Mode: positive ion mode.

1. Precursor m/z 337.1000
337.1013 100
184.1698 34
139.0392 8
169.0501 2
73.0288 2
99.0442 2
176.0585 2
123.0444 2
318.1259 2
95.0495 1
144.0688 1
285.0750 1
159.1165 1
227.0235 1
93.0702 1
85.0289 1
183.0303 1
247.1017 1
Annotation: No annotation. Observed at 1.5 min.

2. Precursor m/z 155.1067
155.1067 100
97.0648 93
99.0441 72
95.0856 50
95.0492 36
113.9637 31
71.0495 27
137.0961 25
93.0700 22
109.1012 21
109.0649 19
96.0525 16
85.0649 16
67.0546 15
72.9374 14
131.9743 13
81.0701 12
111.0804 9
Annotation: Composition C9H15O2+; not identified further. Observed at 1.5 min.
Annotated peaks: m/z 155.1067 precursor; m/z 137.0961 C9H13O+ (loss of H2O); m/z 111.0804 C7H11O+ (loss of C2H4O); m/z 109.1012 C8H13+ (loss of CH2O2); m/z 109.0649 C7H9O+ (loss of C2H6O); m/z 99.0441 C5H7O2+ (loss of C4H8); m/z 97.0648 C6H9O+ (loss of C3H6O); m/z 95.0856 C7H11+ (loss of C2H4O2); m/z 95.0492 C6H7O+ (loss of C3H8O); m/z 93.0700 C7H9+ (loss of C2H6O2); m/z 85.0649 C5H9O+ (loss of C4H6O); m/z 81.0701 C6H9+ (loss of C3H6O2); m/z 71.0495 C4H7O+ (loss of C5H8O); m/z 67.0546 C5H7+ (loss of C4H8O2)

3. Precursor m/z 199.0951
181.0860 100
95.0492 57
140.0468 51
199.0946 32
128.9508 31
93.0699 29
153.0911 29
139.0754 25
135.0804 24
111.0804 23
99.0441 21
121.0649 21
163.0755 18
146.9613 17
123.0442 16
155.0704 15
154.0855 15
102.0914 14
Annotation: C10H15O4+; most likely C10H14O4 as [M+H]+. No structure assigned. Observed at 1.5 min.
Annotated peaks: m/z 199.0946 precursor; m/z 181.0860 C10H13O3+ (loss of H2O); m/z 163.0755 C10H11O2+ (loss of 2 H2O); m/z 155.0704 C8H11O3+ (loss of C2H4O); m/z 153.0911 C9H13O2+ (loss of CH2O2); m/z 140.0468 C7H8O3+•; m/z 139.0754 C8H11O2+ (loss of C2H4O2); m/z 135.0804 C9H11O+ (loss of CH2O2 + H2O); m/z 123.0442 C7H7O2+ (loss of C3H8O2); m/z 121.0649 C8H9O+ (loss of C2H6O3); m/z 111.0804 C7H11O+ (loss of C3H4O3); m/z 99.0441 C5H7O2+; m/z 95.0492 C6H7O+; m/z 93.0699 C7H9+

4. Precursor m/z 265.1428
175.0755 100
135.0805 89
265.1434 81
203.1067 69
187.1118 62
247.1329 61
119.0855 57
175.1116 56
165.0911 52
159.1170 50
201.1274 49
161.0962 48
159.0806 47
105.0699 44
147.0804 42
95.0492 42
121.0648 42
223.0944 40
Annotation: Composition C15H21O4+; not identified further. Observed at 1.5 min.
Annotated peaks: m/z 265.1434 precursor; m/z 247.1329 C15H19O3+ (loss of H2O); m/z 203.1067 C13H15O2+ (loss of C2H6O2); m/z 201.1274 C14H17O+ (loss of CH2O2 + H2O); m/z 187.1118 C13H15O+ (loss of C2H6O3); m/z 175.1116 C12H15O+ (loss of C3H6O3); m/z 175.0755 C11H11O2+ (loss of C4H10O2); m/z 165.0911 C10H13O2+; m/z 161.0962 C11H13O+; m/z 159.1170 C12H15+; m/z 159.0806 C11H11O+; m/z 147.0804 C10H11O+; m/z 135.0805 C9H11O+; m/z 121.0648 C8H9O+; m/z 119.0855 C9H11+; m/z 105.0699 C8H9+; m/z 95.0492 C6H7O+

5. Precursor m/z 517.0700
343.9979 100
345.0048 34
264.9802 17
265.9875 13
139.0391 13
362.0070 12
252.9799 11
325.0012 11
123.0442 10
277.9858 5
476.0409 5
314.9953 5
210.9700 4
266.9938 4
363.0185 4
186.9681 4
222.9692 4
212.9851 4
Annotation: Unassigned. Observed at 1.5 min.

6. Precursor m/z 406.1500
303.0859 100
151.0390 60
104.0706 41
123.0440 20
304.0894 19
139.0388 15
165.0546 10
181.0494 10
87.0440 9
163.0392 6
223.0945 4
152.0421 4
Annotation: C20H24NO8+; most likely C20H23NO8 as [M+H]+. No structure assigned. Observed at 1.6 min.
Annotated peaks: m/z 303.0859 C16H15O6+; m/z 181.0494 C9H9O4+; m/z 165.0546 C9H9O3+; m/z 163.0392 C9H7O3+; m/z 151.0390 C8H7O3+; m/z 139.0388 C7H7O3+; m/z 123.0440 C7H7O2+; m/z 104.0706 C4H10NO2+; m/z 87.0440 C4H7O2+
Possible structures for C20H23NO8 [M+H]+ (probability): O=C(O)CCCNCc1c(O)cc(O)c2c1OC(c1ccc(O)c(O)c1)C(O)C2 (in silico): 20%; something else: 80%

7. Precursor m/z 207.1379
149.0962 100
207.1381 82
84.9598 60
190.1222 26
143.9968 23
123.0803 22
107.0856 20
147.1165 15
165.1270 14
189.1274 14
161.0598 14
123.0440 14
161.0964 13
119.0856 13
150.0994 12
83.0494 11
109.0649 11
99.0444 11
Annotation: Composition C13H19O2+; not identified further. Observed at 1.6 min.
Annotated peaks: m/z 207.1381 precursor; m/z 189.1274 C13H17O+ (loss of H2O); m/z 165.1270 C11H17O+ (loss of C2H2O); m/z 161.0964 C11H13O+ (loss of C2H6O); m/z 149.0962 C10H13O+ (loss of C3H6O); m/z 147.1165 C11H15+ (loss of C2H4O2); m/z 123.0440 C7H7O2+ (loss of C6H12); m/z 119.0856 C9H11+ (loss of C4H8O2); m/z 109.0649 C7H9O+ (loss of C6H10O); m/z 107.0856 C8H11+; m/z 99.0444 C5H7O2+; m/z 83.0494 C5H7O+

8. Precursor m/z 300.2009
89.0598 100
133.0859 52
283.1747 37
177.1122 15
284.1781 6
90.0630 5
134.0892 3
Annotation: Best structure, with high confidence: Hexaethylene glycol, OCCOCCOCCOCCOCCOCCO (C12H26O7, [M+NH4]+). Observed at 1.6 min.
Annotated peaks: m/z 283.1747 C12H27O7+ (loss of NH3); m/z 133.0859 C6H13O3+ (*CCOCCOCCO); m/z 89.0598 C4H9O2+ (*CCOCCO)
Possible structures for C12H26O7 [M+NH4]+ (probability): Hexaethylene glycol, OCCOCCOCCOCCOCCOCCO: 94%; something else: 6%

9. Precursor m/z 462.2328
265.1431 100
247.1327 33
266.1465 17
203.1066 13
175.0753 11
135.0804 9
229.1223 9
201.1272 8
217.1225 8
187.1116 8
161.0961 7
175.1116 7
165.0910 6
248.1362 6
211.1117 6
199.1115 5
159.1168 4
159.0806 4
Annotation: C21H36NO10+; most likely C21H32O10 as [M+NH4]+. No structure assigned. Class: Prenol lipids. Observed at 1.6 min.
Annotated peaks: m/z 265.1431 C15H21O4+; m/z 247.1327 C15H19O3+; m/z 229.1223 C15H17O2+; m/z 217.1225 C14H17O2+; m/z 211.1117 C15H15O+; m/z 203.1066 C13H15O2+; m/z 201.1272 C14H17O+; m/z 199.1115 C14H15O+; m/z 187.1116 C13H15O+; m/z 175.1116 C12H15O+; m/z 175.0753 C11H11O2+; m/z 165.0910 C10H13O2+; m/z 161.0961 C11H13O+; m/z 159.1168 C12H15+; m/z 159.0806 C11H11O+; m/z 135.0804 C9H11O+
Possible structures for C21H32O10 [M+NH4]+ (probability): dihydrophaseic acid 4-O-glucoside, CC(C=CC1(O)C2(C)COC1(C)CC(OC1OC(CO)C(O)C(O)C1O)C2)=CC(=O)O: 28%; CC1C2(OC3OC(CO)C(O)C(O)C3O)CC34CC(=O)OC3(CC(O)C4C)C1(C)CO2: 5%; something else: 67%

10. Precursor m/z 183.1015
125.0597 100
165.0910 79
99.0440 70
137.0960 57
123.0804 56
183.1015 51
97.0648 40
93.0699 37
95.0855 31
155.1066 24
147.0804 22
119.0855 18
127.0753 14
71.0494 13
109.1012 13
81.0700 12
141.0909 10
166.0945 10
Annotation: Composition C10H15O3+; not identified further. Observed at 1.6 min.
Annotated peaks: m/z 183.1015 precursor; m/z 165.0910 C10H13O2+ (loss of H2O); m/z 155.1066 C9H15O2+ (loss of CO); m/z 147.0804 C10H11O+ (loss of 2 H2O); m/z 141.0909 C8H13O2+ (loss of C2H2O); m/z 137.0960 C9H13O+ (loss of CH2O2); m/z 127.0753 C7H11O2+ (loss of C3H4O); m/z 125.0597 C7H9O2+ (loss of C3H6O); m/z 119.0855 C9H11+ (loss of CH2O2 + H2O); m/z 109.1012 C8H13+ (loss of C2H2O3); m/z 99.0440 C5H7O2+ (loss of C5H8O); m/z 97.0648 C6H9O+ (loss of C4H6O2); m/z 95.0855 C7H11+ (loss of C3H4O3); m/z 93.0699 C7H9+ (loss of C3H6O3); m/z 81.0700 C6H9+; m/z 71.0494 C4H7O+

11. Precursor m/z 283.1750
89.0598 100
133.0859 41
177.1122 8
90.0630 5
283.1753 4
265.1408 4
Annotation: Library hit: Hexaethylene glycol; C12H26O7; [M+H]+; OCCOCCOCCOCCOCCOCCO. Possibly an in-source product of scan 8. Observed at 1.6 min.
Annotated peaks: m/z 283.1753 precursor; m/z 177.1122 C8H17O4+ (*CCOCCOCCOCCO); m/z 133.0859 C6H13O3+ (*CCOCCOCCO); m/z 89.0598 C4H9O2+ (*CCOCCO)

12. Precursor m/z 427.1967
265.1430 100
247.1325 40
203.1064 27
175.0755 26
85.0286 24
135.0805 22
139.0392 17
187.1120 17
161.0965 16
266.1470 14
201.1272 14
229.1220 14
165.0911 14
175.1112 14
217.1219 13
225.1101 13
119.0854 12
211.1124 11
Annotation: C21H31O9+; most likely C21H30O9 as [M+H]+. No structure assigned. Observed at 1.6 min.
Annotated peaks: m/z 265.1430 C15H21O4+; m/z 247.1325 C15H19O3+; m/z 229.1220 C15H17O2+; m/z 217.1219 C14H17O2+; m/z 211.1124 C15H15O+; m/z 203.1064 C13H15O2+; m/z 201.1272 C14H17O+; m/z 187.1120 C13H15O+; m/z 175.1112 C12H15O+; m/z 175.0755 C11H11O2+; m/z 165.0911 C10H13O2+; m/z 161.0965 C11H13O+; m/z 139.0392 C7H7O3+; m/z 135.0805 C9H11O+; m/z 119.0854 C9H11+; m/z 85.0286 C4H5O2+

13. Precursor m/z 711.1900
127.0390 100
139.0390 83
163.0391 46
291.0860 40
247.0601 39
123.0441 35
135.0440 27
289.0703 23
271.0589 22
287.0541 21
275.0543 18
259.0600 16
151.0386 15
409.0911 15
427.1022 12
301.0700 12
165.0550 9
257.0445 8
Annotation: C35H35O16+; most likely C35H34O16 as [M+H]+. No structure assigned. Class: Flavonoids. Observed at 1.6 min.
Annotated peaks: m/z 427.1022 C22H19O9+; m/z 409.0911 C22H17O8+; m/z 301.0700 C16H13O6+; m/z 291.0860 C15H15O6+; m/z 289.0703 C15H13O6+; m/z 287.0541 C15H11O6+; m/z 275.0543 C14H11O6+; m/z 271.0589 C15H11O5+; m/z 259.0600 C14H11O5+; m/z 257.0445 C14H9O5+; m/z 247.0601 C13H11O5+; m/z 165.0550 C9H9O3+; m/z 163.0391 C9H7O3+; m/z 151.0386 C8H7O3+; m/z 139.0390 C7H7O3+; m/z 135.0440 C8H7O2+; m/z 127.0390 C6H7O3+; m/z 123.0441 C7H7O2+
Possible structures for C35H34O16 [M+H]+ (probability): Oc1cc(O)c2c(c1)OC(c1ccc(O)c(O)c1)C(OC1OCC(O)C(O)C1O)C2c1c(O)cc(O)c2c1OC(c1ccc(O)c(O)c1)C(O)C2 (in silico): 16%; Oc1cc(O)c2c(c1)OC(c1ccc(O)c(O)c1)C(O)C2c1c(OC2OCC(O)C(O)C2O)cc(O)c2c1OC(c1ccc(O)c(O)c1)C(O)C2: 6%; something else: 78%

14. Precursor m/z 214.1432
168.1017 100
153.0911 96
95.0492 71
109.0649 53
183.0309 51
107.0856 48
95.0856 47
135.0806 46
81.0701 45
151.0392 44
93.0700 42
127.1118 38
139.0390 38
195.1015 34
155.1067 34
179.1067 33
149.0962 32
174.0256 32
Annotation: Composition C11H20NO3+; not identified further. Observed at 1.6 min.
Annotated peaks: m/z 179.1067 C11H15O2+ (loss of H2O + NH3); m/z 168.1017 C9H14NO2+ (loss of C2H6O); m/z 155.1067 C9H15O2+ (loss of C2H5NO); m/z 153.0911 C9H13O2+ (loss of C2H7NO); m/z 149.0962 C10H13O+ (loss of CH7NO2); m/z 135.0806 C9H11O+ (loss of C2H9NO2); m/z 127.1118 C8H15O+ (loss of C3H5NO2); m/z 109.0649 C7H9O+; m/z 107.0856 C8H11+; m/z 95.0856 C7H11+; m/z 95.0492 C6H7O+; m/z 93.0700 C7H9+; m/z 81.0701 C6H9+

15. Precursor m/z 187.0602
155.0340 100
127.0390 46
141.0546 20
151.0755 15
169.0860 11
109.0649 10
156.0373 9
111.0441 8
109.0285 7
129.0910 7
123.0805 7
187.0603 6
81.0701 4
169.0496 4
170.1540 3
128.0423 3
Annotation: C8H11O5+; most likely C8H10O5 as [M+H]+. No structure assigned. Observed at 1.6 min.
Annotated peaks: m/z 187.0603 precursor; m/z 155.0340 C7H7O4+ (loss of CH4O); m/z 141.0546 C7H9O3+ (loss of CH2O2); m/z 127.0390 C6H7O3+ (loss of C2H4O2); m/z 111.0441 C6H7O2+ (loss of C2H4O3); m/z 109.0649 C7H9O+ (loss of CH2O4); m/z 109.0285 C6H5O2+ (loss of C2H6O3); m/z 81.0701 C6H9+
Possible structures for C8H10O5 [M+H]+ (probability): 5,6-dimethoxybenzene-1,2,4-triol, COc1c(O)cc(O)c(O)c1OC: 8%; 3,6-dimethoxybenzene-1,2,4-triol, COc1cc(O)c(OC)c(O)c1O (in silico): 7%; 2,4-dimethoxybenzene-1,3,5-triol, COc1c(O)cc(O)c(OC)c1O: 4%; 4R-Talactone B, COC(=O)CC1=C(O)C(=O)OC1C: 4%; something else: 77%

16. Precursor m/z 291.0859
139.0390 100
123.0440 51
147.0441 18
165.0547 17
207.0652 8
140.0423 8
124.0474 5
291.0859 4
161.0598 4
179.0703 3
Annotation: Neutral formula C15H14O6 ([M+H]+); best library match epicatechin, SMILES Oc1cc(O)c2c(c1)OC(c1ccc(O)c(O)c1)C(O)C2. The isomer 3`,4,4`,5,7-Pentahydroxyflavan (Oc1cc(O)c2c(c1)OC(c1ccc(O)c(O)c1)CC2O) fits about as well. Possibly an in-source product of scan 13. Observed at 1.6 min.
Annotated peaks: m/z 291.0859 precursor; m/z 207.0652 C11H11O4+ (loss of C4H4O2); m/z 179.0703 C10H11O3+; m/z 165.0547 C9H9O3+; m/z 161.0598 C10H9O2+; m/z 147.0441 C9H7O2+; m/z 139.0390 C7H7O3+; m/z 123.0440 C7H7O2+

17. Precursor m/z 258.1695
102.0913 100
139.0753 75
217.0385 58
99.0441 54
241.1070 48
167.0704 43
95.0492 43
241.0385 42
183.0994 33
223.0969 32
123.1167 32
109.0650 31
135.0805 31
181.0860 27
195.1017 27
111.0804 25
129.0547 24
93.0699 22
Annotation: Composition C13H24NO4+; not identified further. Observed at 1.6 min.
Annotated peaks: m/z 195.1017 C11H15O3+ (loss of C2H9NO); m/z 181.0860 C10H13O3+ (loss of C3H11NO); m/z 139.0753 C8H11O2+; m/z 135.0805 C9H11O+; m/z 129.0547 C6H9O3+; m/z 123.1167 C9H15+; m/z 111.0804 C7H11O+; m/z 109.0650 C7H9O+; m/z 99.0441 C5H7O2+; m/z 95.0492 C6H7O+; m/z 93.0699 C7H9+

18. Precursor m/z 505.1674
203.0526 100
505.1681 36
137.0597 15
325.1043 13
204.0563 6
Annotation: Level 2: Hovetrichoside A | C23H30O11 | [M+Na]+ | O(C)c1cc(C(CO)C(OC2OC(CO)C(O)C(O)C2O)c2ccc(O)c(OC)c2)ccc1O Isomers are not excluded. Observed at 1.6 min.
Annotated peaks: m/z 505.1681 precursor; m/z 325.1043 C17H18NaO5+; m/z 203.0526 C6H12NaO6+; m/z 137.0597 C8H9O2+

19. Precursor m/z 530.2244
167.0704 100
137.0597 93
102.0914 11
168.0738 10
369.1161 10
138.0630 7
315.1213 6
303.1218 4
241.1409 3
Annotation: C24H36NO12+; most likely C24H32O12 as [M+NH4]+. No structure assigned. Observed at 1.7 min.
Annotated peaks: m/z 369.1161 C17H21O9+; m/z 303.1218 C17H19O5+; m/z 167.0704 C9H11O3+; m/z 137.0597 C8H9O2+

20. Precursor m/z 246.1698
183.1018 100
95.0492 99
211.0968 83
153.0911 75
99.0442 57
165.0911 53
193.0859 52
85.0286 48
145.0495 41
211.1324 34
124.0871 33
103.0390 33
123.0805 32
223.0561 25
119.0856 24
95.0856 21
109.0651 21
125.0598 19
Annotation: C12H24NO4+; most likely C12H20O4 as [M+NH4]+. No structure assigned. Observed at 1.7 min.
Annotated peaks: m/z 211.1324 C12H19O3+ (loss of H2O + NH3); m/z 183.1018 C10H15O3+ (loss of C2H9NO); m/z 165.0911 C10H13O2+ (loss of C2H11NO2); m/z 153.0911 C9H13O2+ (loss of C3H11NO2); m/z 145.0495 C6H9O4+; m/z 125.0598 C7H9O2+; m/z 119.0856 C9H11+; m/z 109.0651 C7H9O+; m/z 103.0390 C4H7O3+; m/z 99.0442 C5H7O2+; m/z 95.0856 C7H11+; m/z 95.0492 C6H7O+; m/z 85.0286 C4H5O2+

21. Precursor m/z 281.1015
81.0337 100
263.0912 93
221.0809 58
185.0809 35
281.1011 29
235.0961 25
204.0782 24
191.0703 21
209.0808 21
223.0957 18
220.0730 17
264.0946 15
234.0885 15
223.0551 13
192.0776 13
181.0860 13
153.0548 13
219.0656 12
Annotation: Composition C14H17O6+; not identified further. Observed at 1.7 min.
Annotated peaks: m/z 281.1011 precursor; m/z 263.0912 C14H15O5+ (loss of H2O); m/z 235.0961 C13H15O4+ (loss of CH2O2); m/z 234.0885 C13H14O4+•; m/z 223.0957 C12H15O4+ (loss of C2H2O2); m/z 221.0809 C12H13O4+ (loss of C2H4O2); m/z 220.0730 C12H12O4+•; m/z 219.0656 C12H11O4+ (loss of C2H6O2); m/z 209.0808 C11H13O4+ (loss of C3H4O2); m/z 204.0782 C12H12O3+•; m/z 192.0776 C11H12O3+•; m/z 191.0703 C11H11O3+ (loss of C3H6O3); m/z 185.0809 C9H13O4+ (loss of C5H4O2); m/z 181.0860 C10H13O3+; m/z 153.0548 C8H9O3+; m/z 81.0337 C5H5O+

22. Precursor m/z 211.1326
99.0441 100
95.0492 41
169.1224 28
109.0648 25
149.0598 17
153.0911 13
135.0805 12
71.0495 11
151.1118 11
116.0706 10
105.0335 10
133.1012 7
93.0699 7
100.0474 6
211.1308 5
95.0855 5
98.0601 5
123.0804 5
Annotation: Composition C12H19O3+; not identified further. Observed at 1.7 min.
Annotated peaks: m/z 211.1308 precursor; m/z 169.1224 C10H17O2+ (loss of C2H2O); m/z 153.0911 C9H13O2+ (loss of C3H6O); m/z 151.1118 C10H15O+ (loss of C2H4O2); m/z 149.0598 C9H9O2+ (loss of C3H10O); m/z 135.0805 C9H11O+ (loss of C3H8O2); m/z 133.1012 C10H13+ (loss of C2H6O3); m/z 109.0648 C7H9O+; m/z 105.0335 C7H5O+; m/z 99.0441 C5H7O2+; m/z 95.0855 C7H11+; m/z 95.0492 C6H7O+; m/z 93.0699 C7H9+; m/z 71.0495 C4H7O+

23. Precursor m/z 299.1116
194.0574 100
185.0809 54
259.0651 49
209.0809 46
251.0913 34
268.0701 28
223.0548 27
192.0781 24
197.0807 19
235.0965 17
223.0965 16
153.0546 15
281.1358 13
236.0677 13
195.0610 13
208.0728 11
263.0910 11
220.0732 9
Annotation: Composition C14H19O7+; not identified further. Observed at 1.7 min.
Annotated peaks: m/z 263.0910 C14H15O5+ (loss of 2 H2O); m/z 251.0913 C13H15O5+ (loss of CH4O2); m/z 236.0677 C12H12O5+•; m/z 235.0965 C13H15O4+ (loss of CH2O2 + H2O); m/z 223.0965 C12H15O4+ (loss of C2H4O3); m/z 209.0809 C11H13O4+ (loss of C3H6O3); m/z 208.0728 C11H12O4+•; m/z 197.0807 C10H13O4+; m/z 194.0574 C10H10O4+•; m/z 192.0781 C11H12O3+•; m/z 185.0809 C9H13O4+; m/z 153.0546 C8H9O3+

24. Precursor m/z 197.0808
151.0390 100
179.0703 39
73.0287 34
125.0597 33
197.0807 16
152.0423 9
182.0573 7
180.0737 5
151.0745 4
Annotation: Composition C10H13O4+; not identified further. Observed at 1.7 min.
Annotated peaks: m/z 197.0807 precursor; m/z 179.0703 C10H11O3+ (loss of H2O); m/z 151.0745 C9H11O2+ (loss of CH2O2); m/z 151.0390 C8H7O3+ (loss of C2H6O); m/z 125.0597 C7H9O2+ (loss of C3H4O2); m/z 73.0287 C3H5O2+

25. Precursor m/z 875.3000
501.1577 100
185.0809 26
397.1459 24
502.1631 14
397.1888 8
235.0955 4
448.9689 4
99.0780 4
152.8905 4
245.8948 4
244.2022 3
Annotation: No annotation. Observed at 1.7 min.

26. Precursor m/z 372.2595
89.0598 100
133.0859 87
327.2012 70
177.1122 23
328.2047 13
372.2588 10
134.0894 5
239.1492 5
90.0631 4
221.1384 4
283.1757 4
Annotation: C16H38NO8+; most likely C16H34O8 as [M+NH4]+. No structure assigned. Class: Organooxygen compounds. Observed at 1.7 min.
Annotated peaks: m/z 372.2588 precursor; m/z 327.2012 C14H31O8+ (loss of C2H7N); m/z 283.1757 C12H27O7+ (loss of C4H11NO); m/z 239.1492 C10H23O6+; m/z 177.1122 C8H17O4+; m/z 133.0859 C6H13O3+; m/z 89.0598 C4H9O2+
Possible structures for C16H34O8 [M+NH4]+ (probability): CCOCCOCCOCCOCCOCCOCCOCCO: 20%; something else: 80%

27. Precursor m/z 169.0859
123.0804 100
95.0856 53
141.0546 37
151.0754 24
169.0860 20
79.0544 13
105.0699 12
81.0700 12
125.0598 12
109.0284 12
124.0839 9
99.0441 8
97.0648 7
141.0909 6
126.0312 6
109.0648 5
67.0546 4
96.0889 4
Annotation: Level 3: related to the [M+H]+ ion of Terrein, CCCC1CC(=O)C(=O)C1=O, with +CH2 (+14.0157 Da). Formula C9H12O3, [M+H]+. The link is tentative. Observed at 1.8 min.
Annotated peaks: m/z 169.0860 precursor; m/z 151.0754 C9H11O2+ (loss of H2O); m/z 141.0909 C8H13O2+ (loss of CO); m/z 125.0598 C7H9O2+ (loss of C2H4O); m/z 109.0648 C7H9O+ (loss of C2H4O2); m/z 109.0284 C6H5O2+ (loss of C3H8O); m/z 105.0699 C8H9+ (loss of CH2O2 + H2O); m/z 99.0441 C5H7O2+ (loss of C4H6O); m/z 97.0648 C6H9O+ (loss of C3H4O2); m/z 95.0856 C7H11+ (loss of C2H2O3); m/z 81.0700 C6H9+ (loss of C3H4O3); m/z 79.0544 C6H7+ (loss of C3H6O3); m/z 67.0546 C5H7+

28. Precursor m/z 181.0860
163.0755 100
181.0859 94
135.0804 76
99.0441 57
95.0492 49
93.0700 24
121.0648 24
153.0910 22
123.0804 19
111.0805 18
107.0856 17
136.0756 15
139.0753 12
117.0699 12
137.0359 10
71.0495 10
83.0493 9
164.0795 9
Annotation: Composition C10H13O3+; not identified further. Observed at 1.8 min.
Annotated peaks: m/z 181.0859 precursor; m/z 163.0755 C10H11O2+ (loss of H2O); m/z 153.0910 C9H13O2+ (loss of CO); m/z 139.0753 C8H11O2+ (loss of C2H2O); m/z 135.0804 C9H11O+ (loss of CH2O2); m/z 121.0648 C8H9O+ (loss of C2H4O2); m/z 117.0699 C9H9+ (loss of CH2O2 + H2O); m/z 111.0805 C7H11O+ (loss of C3H2O2); m/z 107.0856 C8H11+ (loss of C2H2O3); m/z 99.0441 C5H7O2+ (loss of C5H6O); m/z 95.0492 C6H7O+ (loss of C4H6O2); m/z 93.0700 C7H9+ (loss of C3H4O3); m/z 83.0493 C5H7O+ (loss of C5H6O2); m/z 71.0495 C4H7O+

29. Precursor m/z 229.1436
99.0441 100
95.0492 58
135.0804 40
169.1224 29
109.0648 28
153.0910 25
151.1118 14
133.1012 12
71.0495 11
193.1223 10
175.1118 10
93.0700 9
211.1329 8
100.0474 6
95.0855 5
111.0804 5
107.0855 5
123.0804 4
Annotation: C12H21O4+; most likely C12H20O4 as [M+H]+. No structure assigned. Observed at 1.8 min.
Annotated peaks: m/z 211.1329 C12H19O3+ (loss of H2O); m/z 193.1223 C12H17O2+ (loss of 2 H2O); m/z 175.1118 C12H15O+ (loss of 3 H2O); m/z 169.1224 C10H17O2+ (loss of C2H4O2); m/z 153.0910 C9H13O2+ (loss of C3H8O2); m/z 151.1118 C10H15O+ (loss of C2H6O3); m/z 135.0804 C9H11O+ (loss of C3H10O3); m/z 133.1012 C10H13+ (loss of C2H8O4); m/z 111.0804 C7H11O+; m/z 109.0648 C7H9O+; m/z 107.0855 C8H11+; m/z 99.0441 C5H7O2+; m/z 95.0855 C7H11+; m/z 95.0492 C6H7O+; m/z 93.0700 C7H9+; m/z 71.0495 C4H7O+

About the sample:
Sample origin: Homo sapiens
Instrument: Q Exactive
Sample metadata: extract: ethanol-water (9:1); material: arm skin swab; time: day 8; method: C18 reverse phase, positive ESI, Q Exactive
Tags: SEED, untargeted metabolomics, fecal
